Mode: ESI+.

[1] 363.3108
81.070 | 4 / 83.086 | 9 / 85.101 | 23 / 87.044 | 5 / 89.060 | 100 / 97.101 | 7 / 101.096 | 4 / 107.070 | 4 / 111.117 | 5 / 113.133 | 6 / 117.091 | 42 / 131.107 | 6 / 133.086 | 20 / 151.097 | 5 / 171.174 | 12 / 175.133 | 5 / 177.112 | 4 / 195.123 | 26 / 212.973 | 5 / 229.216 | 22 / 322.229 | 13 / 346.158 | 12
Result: Likely formula C20H42O5 ([M+H]+, ion C20H43O5+). Likely class: Organooxygen compounds. RT = 10.9 min.
Peak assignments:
- 229.216 C14H29O2+
- 195.123 C8H19O5+
- 175.133 C9H19O3+
- 171.174 C11H23O+
- 151.097 C6H15O4+
- 131.107 C7H15O2+
- 117.091 C6H13O2+
- 113.133 C8H17+
- 111.117 C8H15+
- 107.070 C4H11O3+
- 97.101 C7H13+
- 87.044 C4H7O2+
- 85.101 C6H13+
- 83.086 C6H11+
- 81.070 C6H9+

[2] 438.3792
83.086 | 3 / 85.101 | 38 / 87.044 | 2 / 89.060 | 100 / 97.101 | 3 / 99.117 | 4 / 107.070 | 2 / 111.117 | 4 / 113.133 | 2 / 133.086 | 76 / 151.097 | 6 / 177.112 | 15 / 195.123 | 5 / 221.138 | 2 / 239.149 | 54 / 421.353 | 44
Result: Likely formula C23H48O6 ([M+NH4]+, ion C23H52NO6+). Likely class: Organooxygen compounds. RT = 10.9 min.
Peak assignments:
- 421.353 C23H49O6+
- 239.149 C10H23O6+
- 195.123 C8H19O5+
- 151.097 C6H15O4+
- 85.101 C6H13+
Candidates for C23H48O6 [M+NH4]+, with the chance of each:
- 2-[2-[2-[2-(2-tridecoxyethoxy)ethoxy]ethoxy]ethoxy]ethanol, CCCCCCCCCCCCCOCCOCCOCCOCCOCCO: 30%
- none of these: 70%

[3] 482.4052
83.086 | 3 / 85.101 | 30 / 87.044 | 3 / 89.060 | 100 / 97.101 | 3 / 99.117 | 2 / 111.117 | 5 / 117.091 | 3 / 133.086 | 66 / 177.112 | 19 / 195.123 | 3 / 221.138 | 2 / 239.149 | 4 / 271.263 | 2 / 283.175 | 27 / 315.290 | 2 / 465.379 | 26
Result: Likely formula C25H52O7 ([M+NH4]+, ion C25H56NO7+). Likely class: Organooxygen compounds. RT = 10.9 min.
Peak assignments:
- 465.379 C25H53O7+
- 283.175 C12H27O7+
- 111.117 C8H15+
- 85.101 C6H13+
Candidates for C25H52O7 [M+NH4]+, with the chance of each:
- CCCCCCCCCCCCCOCCOCCOCCOCCOCCOCCO: 30%
- CC(C)CCCCCCCCCCOCCOCCOCCOCCOCCOCCO: 9%
- none of these: 61%

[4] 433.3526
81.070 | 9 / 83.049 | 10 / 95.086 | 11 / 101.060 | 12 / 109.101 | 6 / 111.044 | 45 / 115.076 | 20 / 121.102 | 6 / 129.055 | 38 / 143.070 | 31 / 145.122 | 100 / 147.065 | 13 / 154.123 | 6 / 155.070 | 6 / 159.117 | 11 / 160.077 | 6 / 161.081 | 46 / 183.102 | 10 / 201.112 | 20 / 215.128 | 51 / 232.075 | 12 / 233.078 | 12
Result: Composition C24H49O6+; not identified further. RT = 11.0 min.
Peak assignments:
- 215.128 C11H19O4+
- 201.112 C10H17O4+
- 183.102 C10H15O3+
- 161.081 C7H13O4+
- 159.117 C12H15+
- 155.070 C8H11O3+
- 147.065 C6H11O4+
- 145.122 C8H17O2+
- 143.070 C7H11O3+
- 129.055 C6H9O3+
- 121.102 C9H13+
- 115.076 C6H11O2+
- 111.044 C6H7O2+
- 109.101 C8H13+
- 101.060 C5H9O2+
- 95.086 C7H11+
- 83.049 C5H7O+
- 81.070 C6H9+

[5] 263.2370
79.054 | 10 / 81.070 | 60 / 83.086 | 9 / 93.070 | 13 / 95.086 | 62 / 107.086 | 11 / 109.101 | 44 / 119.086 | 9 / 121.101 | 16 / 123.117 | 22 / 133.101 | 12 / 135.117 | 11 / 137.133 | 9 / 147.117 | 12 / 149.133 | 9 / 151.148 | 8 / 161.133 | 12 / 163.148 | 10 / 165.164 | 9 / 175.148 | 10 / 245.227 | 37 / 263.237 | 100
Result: Composition C18H31O+; not identified further. Likely class: Fatty Acyls. RT = 11.0 min.
Peak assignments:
- 263.237 C18H31O+ precursor
- 245.227 C18H29+
- 175.148 C13H19+
- 165.164 C12H21+
- 163.148 C12H19+
- 161.133 C12H17+
- 151.148 C11H19+
- 149.133 C11H17+
- 147.117 C11H15+
- 137.133 C10H17+
- 135.117 C10H15+
- 133.101 C10H13+
- 123.117 C9H15+
- 121.101 C9H13+
- 119.086 C9H11+
- 109.101 C8H13+
- 107.086 C8H11+
- 95.086 C7H11+
- 93.070 C7H9+
- 83.086 C6H11+
- 81.070 C6H9+
- 79.054 C6H7+

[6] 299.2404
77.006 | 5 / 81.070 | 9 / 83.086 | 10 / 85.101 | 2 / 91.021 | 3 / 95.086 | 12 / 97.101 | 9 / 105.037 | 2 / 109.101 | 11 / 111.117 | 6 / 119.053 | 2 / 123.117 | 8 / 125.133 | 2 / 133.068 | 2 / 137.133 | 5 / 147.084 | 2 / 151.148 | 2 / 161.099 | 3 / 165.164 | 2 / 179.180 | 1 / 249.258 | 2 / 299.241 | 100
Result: Likely formula C18H34OS ([M+H]+, ion C18H35OS+). RT = 11.0 min.
Peak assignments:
- 299.241 C18H35OS+ precursor
- 249.258 C18H33+
- 179.180 C13H23+
- 165.164 C12H21+
- 161.099 C8H17OS+
- 151.148 C11H19+
- 147.084 C7H15OS+
- 137.133 C10H17+
- 133.068 C6H13OS+
- 125.133 C9H17+
- 123.117 C9H15+
- 119.053 C5H11OS+
- 111.117 C8H15+
- 109.101 C8H13+
- 105.037 C4H9OS+
- 97.101 C7H13+
- 95.086 C7H11+
- 91.021 C3H7OS+
- 85.101 C6H13+
- 83.086 C6H11+
- 81.070 C6H9+
- 77.006 C2H5OS+

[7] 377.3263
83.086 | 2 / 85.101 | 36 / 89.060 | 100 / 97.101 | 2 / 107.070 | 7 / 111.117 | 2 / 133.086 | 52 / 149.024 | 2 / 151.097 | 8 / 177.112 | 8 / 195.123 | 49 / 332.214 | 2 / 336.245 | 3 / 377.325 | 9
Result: Composition C21H45O5+; not identified further. Likely class: Organooxygen compounds. RT = 11.0 min.
Peak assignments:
- 377.325 C21H45O5+ precursor
- 195.123 C8H19O5+
- 151.097 C6H15O4+
- 107.070 C4H11O3+
- 85.101 C6H13+

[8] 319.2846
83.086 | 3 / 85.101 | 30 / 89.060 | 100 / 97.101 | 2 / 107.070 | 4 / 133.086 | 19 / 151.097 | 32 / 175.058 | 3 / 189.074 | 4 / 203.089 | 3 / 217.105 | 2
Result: Formula C18H38O4, ion [M+H]+. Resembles Triethylene Glycol Monododecyl Ether (C(CCCCCCCCC)CCOCCOCCOCCO) but not peak for peak; possibly an isomer. Chain, branch and double-bond positions are not determined. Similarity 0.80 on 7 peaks. RT = 11.0 min.
Peak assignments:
- 151.097 C6H15O4+
- 107.070 C4H11O3+
- 97.101 C7H13+
- 85.101 C6H13+

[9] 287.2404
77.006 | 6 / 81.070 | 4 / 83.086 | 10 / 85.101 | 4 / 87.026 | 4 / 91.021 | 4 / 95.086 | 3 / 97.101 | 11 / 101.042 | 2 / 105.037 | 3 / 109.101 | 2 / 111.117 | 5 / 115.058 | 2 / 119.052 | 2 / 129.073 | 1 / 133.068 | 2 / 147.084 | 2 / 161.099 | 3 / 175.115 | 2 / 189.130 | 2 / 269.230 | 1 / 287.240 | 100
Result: Likely formula C17H34OS ([M+H]+, ion C17H35OS+). RT = 11.1 min.
Peak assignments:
- 287.240 C17H35OS+ precursor
- 269.230 C17H33S+
- 189.130 C10H21OS+
- 175.115 C9H19OS+
- 161.099 C8H17OS+
- 147.084 C7H15OS+
- 133.068 C6H13OS+
- 129.073 C7H13S+
- 119.052 C5H11OS+
- 115.058 C6H11S+
- 111.117 C8H15+
- 109.101 C8H13+
- 105.037 C4H9OS+
- 101.042 C5H9S+
- 97.101 C7H13+
- 95.086 C7H11+
- 91.021 C3H7OS+
- 87.026 C4H7S+
- 85.101 C6H13+
- 83.086 C6H11+
- 81.070 C6H9+
- 77.006 C2H5OS+

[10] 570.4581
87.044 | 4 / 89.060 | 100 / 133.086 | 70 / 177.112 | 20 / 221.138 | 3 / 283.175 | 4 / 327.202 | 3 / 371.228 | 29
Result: Likely formula C29H60O9 ([M+NH4]+, ion C29H64NO9+). Likely class: Organooxygen compounds. RT = 11.1 min.
Peak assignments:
- 371.228 C16H35O9+
- 177.112 C8H17O4+
- 133.086 C6H13O3+
- 89.060 C4H9O2+
- 87.044 C4H7O2+
Candidates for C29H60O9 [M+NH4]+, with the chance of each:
- CCCCCCCCCCCC(C)OCCOCCOCCOCCOCCOCCOCCOCCO: 26%
- CCCCCCCCCCCCCOCCOCCOCCOCCOCCOCCOCCOCCO: 14%
- CCCCCCCCCCC(CC)OCCOCCOCCOCCOCCOCCOCCOCCO (in silico): 4%
- CCCCCCC(CCCCCC)OCCOCCOCCOCCOCCOCCOCCOCCO (in silico): 3%
- none of these: 53%

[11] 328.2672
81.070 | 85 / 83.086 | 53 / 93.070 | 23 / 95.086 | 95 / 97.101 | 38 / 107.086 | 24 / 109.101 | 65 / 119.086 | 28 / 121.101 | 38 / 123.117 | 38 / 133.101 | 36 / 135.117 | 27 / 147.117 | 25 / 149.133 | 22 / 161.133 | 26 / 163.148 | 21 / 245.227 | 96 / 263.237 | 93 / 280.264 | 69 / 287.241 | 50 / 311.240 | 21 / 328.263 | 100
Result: Unknown. RT = 11.1 min

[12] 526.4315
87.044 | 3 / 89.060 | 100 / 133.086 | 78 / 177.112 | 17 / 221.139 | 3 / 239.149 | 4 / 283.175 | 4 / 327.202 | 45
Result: Likely formula C27H56O8 ([M+NH4]+, ion C27H60NO8+). Likely class: Organooxygen compounds. RT = 11.1 min.
Peak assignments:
- 327.202 C14H31O8+
- 239.149 C10H23O6+
Candidates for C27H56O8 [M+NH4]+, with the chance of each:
- CCCCCCCCCCCCCOCCOCCOCCOCCOCCOCCOCCO: 19%
- CCCCCCCCCCCC(C)OCCOCCOCCOCCOCCOCCOCCO (in silico): 10%
- none of these: 71%

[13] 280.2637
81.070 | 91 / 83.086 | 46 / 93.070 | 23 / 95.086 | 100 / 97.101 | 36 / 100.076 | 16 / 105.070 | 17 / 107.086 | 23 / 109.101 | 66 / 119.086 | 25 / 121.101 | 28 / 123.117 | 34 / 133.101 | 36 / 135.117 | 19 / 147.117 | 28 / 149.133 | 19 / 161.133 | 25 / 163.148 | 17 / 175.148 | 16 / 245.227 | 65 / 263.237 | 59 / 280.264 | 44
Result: Composition C18H34NO+; not identified further. Likely class: Fatty Acyls. RT = 11.2 min.
Peak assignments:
- 280.264 C18H34NO+ precursor
- 263.237 C18H31O+
- 245.227 C18H29+
- 163.148 C12H19+
- 149.133 C11H17+
- 147.117 C11H15+
- 135.117 C10H15+
- 133.101 C10H13+
- 123.117 C9H15+
- 121.101 C9H13+
- 119.086 C9H11+
- 109.101 C8H13+
- 107.086 C8H11+
- 105.070 C8H9+
- 100.076 C5H10NO+
- 97.101 C7H13+
- 95.086 C7H11+
- 93.070 C7H9+
- 83.086 C6H11+
- 81.070 C6H9+

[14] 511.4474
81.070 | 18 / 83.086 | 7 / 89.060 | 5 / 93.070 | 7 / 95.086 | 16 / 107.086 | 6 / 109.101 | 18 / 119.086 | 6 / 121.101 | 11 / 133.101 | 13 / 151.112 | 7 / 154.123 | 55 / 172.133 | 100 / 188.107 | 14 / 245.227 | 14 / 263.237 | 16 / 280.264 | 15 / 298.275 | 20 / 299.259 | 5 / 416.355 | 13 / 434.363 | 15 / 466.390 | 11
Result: Composition C30H59N2O4+; not identified further. RT = 11.2 min.
Peak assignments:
- 466.390 C28H52NO4+
- 434.363 C27H48NO3+
- 299.259 C18H35O3+
- 298.275 C18H36NO2+
- 280.264 C18H34NO+
- 263.237 C18H31O+
- 245.227 C18H29+
- 188.107 C12H14NO+
- 172.133 C9H18NO2+
- 154.123 C9H16NO+
- 151.112 C10H15O+
- 133.101 C10H13+
- 121.101 C9H13+
- 119.086 C9H11+
- 109.101 C8H13+
- 107.086 C8H11+
- 95.086 C7H11+
- 93.070 C7H9+
- 83.086 C6H11+
- 81.070 C6H9+

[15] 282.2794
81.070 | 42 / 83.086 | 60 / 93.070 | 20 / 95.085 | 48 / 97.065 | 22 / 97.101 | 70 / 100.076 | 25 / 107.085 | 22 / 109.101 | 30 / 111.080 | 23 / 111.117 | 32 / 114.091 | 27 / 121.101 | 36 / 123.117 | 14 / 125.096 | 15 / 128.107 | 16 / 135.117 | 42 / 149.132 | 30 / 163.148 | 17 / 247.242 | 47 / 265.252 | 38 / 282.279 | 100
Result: Composition C18H36NO+; not identified further. Likely class: Fatty Acyls. RT = 11.2 min.
Peak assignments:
- 282.279 C18H36NO+ precursor
- 265.252 C18H33O+
- 247.242 C18H31+
- 149.132 C11H17+
- 135.117 C10H15+
- 128.107 C7H14NO+
- 125.096 C8H13O+
- 123.117 C9H15+
- 121.101 C9H13+
- 114.091 C6H12NO+
- 111.117 C8H15+
- 111.080 C7H11O+
- 109.101 C8H13+
- 107.085 C8H11+
- 100.076 C5H10NO+
- 97.101 C7H13+
- 97.065 C6H9O+
- 95.085 C7H11+
- 93.070 C7H9+
- 83.086 C6H11+
- 81.070 C6H9+

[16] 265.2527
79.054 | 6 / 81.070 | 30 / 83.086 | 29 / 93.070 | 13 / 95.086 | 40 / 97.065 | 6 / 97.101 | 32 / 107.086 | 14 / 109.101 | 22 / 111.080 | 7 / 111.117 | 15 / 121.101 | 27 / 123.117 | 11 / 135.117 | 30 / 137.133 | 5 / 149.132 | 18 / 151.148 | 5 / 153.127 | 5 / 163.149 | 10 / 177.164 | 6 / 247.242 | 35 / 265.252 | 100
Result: Composition C18H33O+; not identified further. Likely class: Fatty Acyls. RT = 11.3 min.
Peak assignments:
- 265.252 C18H33O+ precursor
- 247.242 C18H31+
- 177.164 C13H21+
- 163.149 C12H19+
- 153.127 C10H17O+
- 151.148 C11H19+
- 149.132 C11H17+
- 137.133 C10H17+
- 135.117 C10H15+
- 123.117 C9H15+
- 121.101 C9H13+
- 111.117 C8H15+
- 111.080 C7H11O+
- 109.101 C8H13+
- 107.086 C8H11+
- 97.101 C7H13+
- 97.065 C6H9O+
- 95.086 C7H11+
- 93.070 C7H9+
- 83.086 C6H11+
- 81.070 C6H9+
- 79.054 C6H7+

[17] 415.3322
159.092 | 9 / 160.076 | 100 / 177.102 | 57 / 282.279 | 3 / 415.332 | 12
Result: Composition C26H43N2O2+; not identified further. RT = 11.4 min.
Peak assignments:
- 415.332 C26H43N2O2+ precursor
- 177.102 C10H13N2O+
- 160.076 C10H10NO+
- 159.092 C10H11N2+

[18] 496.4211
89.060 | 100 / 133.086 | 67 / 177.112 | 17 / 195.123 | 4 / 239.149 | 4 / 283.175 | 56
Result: Likely formula C26H54O7 ([M+NH4]+, ion C26H58NO7+). Likely class: Organooxygen compounds. RT = 11.4 min.
Peak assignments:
- 283.175 C12H27O7+
- 195.123 C8H19O5+
Candidates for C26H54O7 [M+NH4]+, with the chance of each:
- 3,6,9,12,15,18-Hexaoxadotriacontan-1-ol, CCCCCCCCCCCCCCOCCOCCOCCOCCOCCOCCO: 30%
- CCCCCCCCCCCCC(C)OCCOCCOCCOCCOCCOCCO (in silico): 7%
- none of these: 63%

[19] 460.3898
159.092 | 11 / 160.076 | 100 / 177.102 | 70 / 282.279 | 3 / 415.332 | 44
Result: Composition C28H50N3O2+; not identified further. Likely class: Indoles and derivatives. RT = 11.4 min.
Peak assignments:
- 415.332 C26H43N2O2+
- 177.102 C10H13N2O+
- 160.076 C10H10NO+
- 159.092 C10H11N2+
Candidates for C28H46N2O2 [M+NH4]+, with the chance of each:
- C18 0 N-Acyl Serotonin, CCCCCCCCCCCCCCCCCC(=O)NCCc1c[nH]c2ccc(O)cc12: 30%
- none of these: 70%

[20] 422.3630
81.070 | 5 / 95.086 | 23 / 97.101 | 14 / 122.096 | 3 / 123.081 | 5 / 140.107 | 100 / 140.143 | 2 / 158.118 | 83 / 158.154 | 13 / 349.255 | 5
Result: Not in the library, but it fragments like FA 18:1 amide of gamma-aminobutyric acid offset by +54.0470 = +C4H6. Ion C26H48NO3+, neutral C26H47NO3. Treat the relationship as a lead only. RT = 11.4 min.
Peak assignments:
- 158.118 C8H16NO2+
- 140.107 C8H14NO+
- 97.101 C7H13+
- 95.086 C7H11+
- 81.070 C6H9+

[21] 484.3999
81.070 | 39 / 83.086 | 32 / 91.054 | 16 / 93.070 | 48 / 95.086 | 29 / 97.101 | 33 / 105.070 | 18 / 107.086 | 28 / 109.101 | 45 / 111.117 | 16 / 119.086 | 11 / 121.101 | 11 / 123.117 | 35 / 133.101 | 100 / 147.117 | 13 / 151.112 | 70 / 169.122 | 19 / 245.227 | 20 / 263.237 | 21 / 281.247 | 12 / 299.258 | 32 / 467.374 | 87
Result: Likely formula C28H50O5 ([M+NH4]+, ion C28H54NO5+). Likely class: Fatty Acyls. RT = 11.4 min.
Peak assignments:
- 467.374 C28H51O5+
- 299.258 C18H35O3+
- 281.247 C18H33O2+
- 263.237 C18H31O+
- 245.227 C18H29+
- 169.122 C10H17O2+
- 151.112 C10H15O+
- 147.117 C11H15+
- 133.101 C10H13+
- 123.117 C9H15+
- 121.101 C9H13+
- 119.086 C9H11+
- 111.117 C8H15+
- 109.101 C8H13+
- 107.086 C8H11+
- 105.070 C8H9+
- 97.101 C7H13+
- 95.086 C7H11+
- 93.070 C7H9+
- 91.054 C7H7+
- 83.086 C6H11+
- 81.070 C6H9+

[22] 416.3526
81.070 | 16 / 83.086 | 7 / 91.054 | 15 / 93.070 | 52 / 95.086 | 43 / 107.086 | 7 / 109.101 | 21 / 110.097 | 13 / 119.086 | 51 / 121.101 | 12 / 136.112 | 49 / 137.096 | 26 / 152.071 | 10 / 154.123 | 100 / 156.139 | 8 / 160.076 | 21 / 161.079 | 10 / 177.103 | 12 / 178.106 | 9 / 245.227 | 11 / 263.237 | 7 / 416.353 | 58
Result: Composition C27H46NO2+; not identified further. RT = 11.4 min.
Peak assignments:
- 416.353 C27H46NO2+ precursor
- 263.237 C18H31O+
- 245.227 C18H29+
- 160.076 C10H10NO+
- 156.139 C9H18NO+
- 154.123 C9H16NO+
- 152.071 C8H10NO2+
- 137.096 C9H13O+
- 136.112 C9H14N+
- 121.101 C9H13+
- 119.086 C9H11+
- 110.097 C7H12N+
- 109.101 C8H13+
- 107.086 C8H11+
- 95.086 C7H11+
- 93.070 C7H9+
- 91.054 C7H7+
- 83.086 C6H11+
- 81.070 C6H9+

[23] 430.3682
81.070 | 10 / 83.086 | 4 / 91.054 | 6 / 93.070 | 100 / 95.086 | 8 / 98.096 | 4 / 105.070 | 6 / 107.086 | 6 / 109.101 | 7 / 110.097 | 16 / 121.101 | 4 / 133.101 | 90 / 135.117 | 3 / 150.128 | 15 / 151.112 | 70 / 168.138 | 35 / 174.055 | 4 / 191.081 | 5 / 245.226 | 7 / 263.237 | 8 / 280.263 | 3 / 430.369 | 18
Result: Composition C28H48NO2+; not identified further. RT = 11.5 min.
Peak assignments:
- 430.369 C28H48NO2+ precursor
- 263.237 C18H31O+
- 245.226 C18H29+
- 168.138 C10H18NO+
- 151.112 C10H15O+
- 150.128 C10H16N+
- 133.101 C10H13+
- 121.101 C9H13+
- 110.097 C7H12N+
- 109.101 C8H13+
- 107.086 C8H11+
- 105.070 C8H9+
- 95.086 C7H11+
- 93.070 C7H9+
- 91.054 C7H7+
- 83.086 C6H11+
- 81.070 C6H9+

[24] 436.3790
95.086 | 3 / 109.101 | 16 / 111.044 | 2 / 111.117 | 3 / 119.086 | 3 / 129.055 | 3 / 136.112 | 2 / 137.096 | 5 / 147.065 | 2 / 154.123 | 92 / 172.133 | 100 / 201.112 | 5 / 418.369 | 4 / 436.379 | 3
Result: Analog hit: FA 18:1 amide of gamma-aminobutyric acid | [M+H]+ | delta +68.0626 | +C5H8. So [M+H]+ of C27H49NO3. The link is tentative. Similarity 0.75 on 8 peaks. RT = 11.5 min.
Peak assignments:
- 436.379 C27H50NO3+ precursor
- 172.133 C9H18NO2+
- 154.123 C9H16NO+
- 137.096 C9H13O+
- 109.101 C8H13+
- 95.086 C7H11+

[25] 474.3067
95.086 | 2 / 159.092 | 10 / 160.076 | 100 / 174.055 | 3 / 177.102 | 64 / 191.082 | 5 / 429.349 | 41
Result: No confident match or formula. RT = 11.6 min

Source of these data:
Source given for the study: environmental samples
Acquired on: Q Exactive
Study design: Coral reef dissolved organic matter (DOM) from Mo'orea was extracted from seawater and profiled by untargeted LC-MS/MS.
Method: Q Exactive LC-MS/MS, PPL extract
Setting: coral reef, Mo'orea
Material: seawater DOM (PPL extract)
Dataset: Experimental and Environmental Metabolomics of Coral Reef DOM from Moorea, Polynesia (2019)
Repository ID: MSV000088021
